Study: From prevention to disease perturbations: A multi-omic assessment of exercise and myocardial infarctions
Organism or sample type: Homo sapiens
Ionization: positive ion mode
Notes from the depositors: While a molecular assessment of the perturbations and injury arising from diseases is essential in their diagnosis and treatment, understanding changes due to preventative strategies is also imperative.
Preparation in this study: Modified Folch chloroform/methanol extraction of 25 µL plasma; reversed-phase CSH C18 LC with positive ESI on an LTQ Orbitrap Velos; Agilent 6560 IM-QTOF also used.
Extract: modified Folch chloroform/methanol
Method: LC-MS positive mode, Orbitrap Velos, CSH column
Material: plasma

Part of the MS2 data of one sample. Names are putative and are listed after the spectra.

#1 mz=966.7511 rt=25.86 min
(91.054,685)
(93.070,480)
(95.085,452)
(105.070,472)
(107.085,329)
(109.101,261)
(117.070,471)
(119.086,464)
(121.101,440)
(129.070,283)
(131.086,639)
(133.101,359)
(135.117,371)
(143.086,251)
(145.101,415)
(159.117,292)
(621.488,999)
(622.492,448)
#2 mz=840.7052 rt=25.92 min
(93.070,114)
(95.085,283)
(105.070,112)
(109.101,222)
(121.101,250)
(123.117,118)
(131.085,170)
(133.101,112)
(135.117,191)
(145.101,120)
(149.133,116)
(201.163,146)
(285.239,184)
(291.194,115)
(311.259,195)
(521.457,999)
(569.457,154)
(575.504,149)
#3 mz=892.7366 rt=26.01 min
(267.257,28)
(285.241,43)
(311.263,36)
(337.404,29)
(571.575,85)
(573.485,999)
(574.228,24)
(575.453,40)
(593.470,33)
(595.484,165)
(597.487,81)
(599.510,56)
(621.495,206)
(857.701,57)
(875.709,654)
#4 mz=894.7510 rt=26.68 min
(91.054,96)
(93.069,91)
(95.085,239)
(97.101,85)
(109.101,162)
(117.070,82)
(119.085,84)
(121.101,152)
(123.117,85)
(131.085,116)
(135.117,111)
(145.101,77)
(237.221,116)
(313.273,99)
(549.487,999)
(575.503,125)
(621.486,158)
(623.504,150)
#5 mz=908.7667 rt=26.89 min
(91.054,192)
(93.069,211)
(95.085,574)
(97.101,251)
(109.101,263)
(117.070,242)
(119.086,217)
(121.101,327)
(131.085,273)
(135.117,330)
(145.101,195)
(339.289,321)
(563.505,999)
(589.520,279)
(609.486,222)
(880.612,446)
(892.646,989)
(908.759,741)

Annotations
1 (966.7511): Level 3: TG 60:13 | C63H96O6 | [M+NH4]+.
Peak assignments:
  m/z 621.488 C41H65O4+
  m/z 159.117 C12H15+
  m/z 145.101 C11H13+
  m/z 143.086 C11H11+
  m/z 135.117 C10H15+
  m/z 133.101 C10H13+
  m/z 131.086 C10H11+
  m/z 129.070 C10H9+
  m/z 121.101 C9H13+
  m/z 119.086 C9H11+
  m/z 117.070 C9H9+
  m/z 109.101 C8H13+
  m/z 107.085 C8H11+
  m/z 105.070 C8H9+
  m/z 95.085 C7H11+
  m/z 93.070 C7H9+
  m/z 91.054 C7H7+
2 (840.7052): C53H94NO6+; most likely C53H90O6 as [M+NH4]+. No structure assigned. Class: Glycerolipids.
Peak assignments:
  m/z 575.504 C37H67O4+
  m/z 569.457 C37H61O4+
  m/z 521.457 C33H61O4+
  m/z 311.259 C19H35O3+
  m/z 201.163 C15H21+
  m/z 149.133 C11H17+
  m/z 145.101 C11H13+
  m/z 135.117 C10H15+
  m/z 133.101 C10H13+
  m/z 131.085 C10H11+
  m/z 123.117 C9H15+
  m/z 121.101 C9H13+
  m/z 109.101 C8H13+
  m/z 105.070 C8H9+
  m/z 95.085 C7H11+
  m/z 93.070 C7H9+
3 (892.7366): Composition C57H98NO6+; not identified further. Class: Glycerolipids.
Peak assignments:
  m/z 875.709 C57H95O6+ (loss of NH3)
  m/z 857.701 C57H93O5+ (loss of H2O + NH3)
  m/z 621.495 C37H67NO6+•
  m/z 597.487 C39H65O4+
  m/z 573.485 C37H65O4+
4 (894.7510): [M+NH4]+ of TG 54:7, C57H96O6 (rule-based lipid annotation).
Peak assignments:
  m/z 623.504 C41H67O4+
  m/z 621.486 C41H65O4+
  m/z 575.503 C37H67O4+
  m/z 549.487 C35H65O4+
  m/z 313.273 C19H37O3+
  m/z 237.221 C16H29O+
  m/z 145.101 C11H13+
  m/z 135.117 C10H15+
  m/z 131.085 C10H11+
  m/z 123.117 C9H15+
  m/z 121.101 C9H13+
  m/z 119.085 C9H11+
  m/z 117.070 C9H9+
  m/z 109.101 C8H13+
  m/z 97.101 C7H13+
  m/z 95.085 C7H11+
  m/z 93.069 C7H9+
  m/z 91.054 C7H7+
5 (908.7667): Level 4: C58H102NO6+.
Peak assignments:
  m/z 908.759 precursor
  m/z 609.486 C40H65O4+
  m/z 589.520 C38H69O4+
  m/z 339.289 C21H39O3+
  m/z 145.101 C11H13+
  m/z 135.117 C10H15+
  m/z 131.085 C10H11+
  m/z 121.101 C9H13+
  m/z 119.086 C9H11+
  m/z 117.070 C9H9+
  m/z 109.101 C8H13+
  m/z 97.101 C7H13+
  m/z 95.085 C7H11+
  m/z 93.069 C7H9+
  m/z 91.054 C7H7+
